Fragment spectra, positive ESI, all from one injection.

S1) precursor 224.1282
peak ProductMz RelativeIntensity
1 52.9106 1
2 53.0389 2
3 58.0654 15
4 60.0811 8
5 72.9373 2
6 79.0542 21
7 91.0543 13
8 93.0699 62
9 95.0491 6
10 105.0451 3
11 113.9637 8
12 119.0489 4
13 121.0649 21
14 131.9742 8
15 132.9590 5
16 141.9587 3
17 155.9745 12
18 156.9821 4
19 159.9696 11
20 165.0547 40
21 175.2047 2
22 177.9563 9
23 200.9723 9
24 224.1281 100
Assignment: The ion is C12H18NO3+. RT = 5.8 min.
Peak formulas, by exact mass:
224.1281 = C12H18NO3+ (precursor)
165.0547 = C9H9O3+ (C3H9N lost)
121.0649 = C8H9O+
119.0489 = C8H7O+
95.0491 = C6H7O+
93.0699 = C7H9+
91.0543 = C7H7+
79.0542 = C6H7+
60.0811 = C3H10N+
58.0654 = C3H8N+

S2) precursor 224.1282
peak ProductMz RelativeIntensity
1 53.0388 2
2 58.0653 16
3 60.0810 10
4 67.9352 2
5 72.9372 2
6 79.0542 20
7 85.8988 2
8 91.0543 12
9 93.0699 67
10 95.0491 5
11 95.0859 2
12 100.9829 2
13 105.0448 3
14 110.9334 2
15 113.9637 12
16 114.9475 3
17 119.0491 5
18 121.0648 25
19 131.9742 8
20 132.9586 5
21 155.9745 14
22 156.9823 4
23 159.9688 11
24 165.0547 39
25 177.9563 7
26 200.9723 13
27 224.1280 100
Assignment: The ion is C12H18NO3+. RT = 5.9 min.
Peak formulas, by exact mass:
224.1280 = C12H18NO3+ (precursor)
165.0547 = C9H9O3+ (C3H9N lost)
121.0648 = C8H9O+
119.0491 = C8H7O+
95.0491 = C6H7O+
93.0699 = C7H9+
91.0543 = C7H7+
79.0542 = C6H7+
60.0810 = C3H10N+
58.0653 = C3H8N+

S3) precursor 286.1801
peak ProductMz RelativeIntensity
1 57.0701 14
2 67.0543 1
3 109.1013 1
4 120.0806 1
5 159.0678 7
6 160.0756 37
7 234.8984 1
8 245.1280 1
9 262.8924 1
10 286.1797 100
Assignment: The ion is C18H24NO2+. RT = 6.0 min.
Peak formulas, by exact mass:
286.1797 = C18H24NO2+ (precursor)
160.0756 = C10H10NO+
159.0678 = C10H9NO+•
57.0701 = C4H9+

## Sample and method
Organism: Pseudomonas aeruginosa
Acquired on: Q Exactive
Preparation in this study: Overnight LB cultures extracted with ethyl acetate then methanol, methanol, or ethanol; Q Exactive with Vanquish UHPLC, C18 column, positive mode, water/acetonitrile with 0.1% formic acid, data-dependent MS/MS.
Study design: Eight clinical Pseudomonas aeruginosa isolates from cystic fibrosis patients were cultured in LB and extracted with three solvent methods to profile specialized metabolites such as quinolones, rhamnolipids, phenazines and pyochelins. Extraction solvent effects on metabolite diversity were compared.
Health: cystic fibrosis clinical isolate
Material: culture
Strain: isolate VVP8
Extract: methanol
Medium: Lysogeny Broth (LB)
Dataset: P aeruginosa specialized metabolome
MassIVE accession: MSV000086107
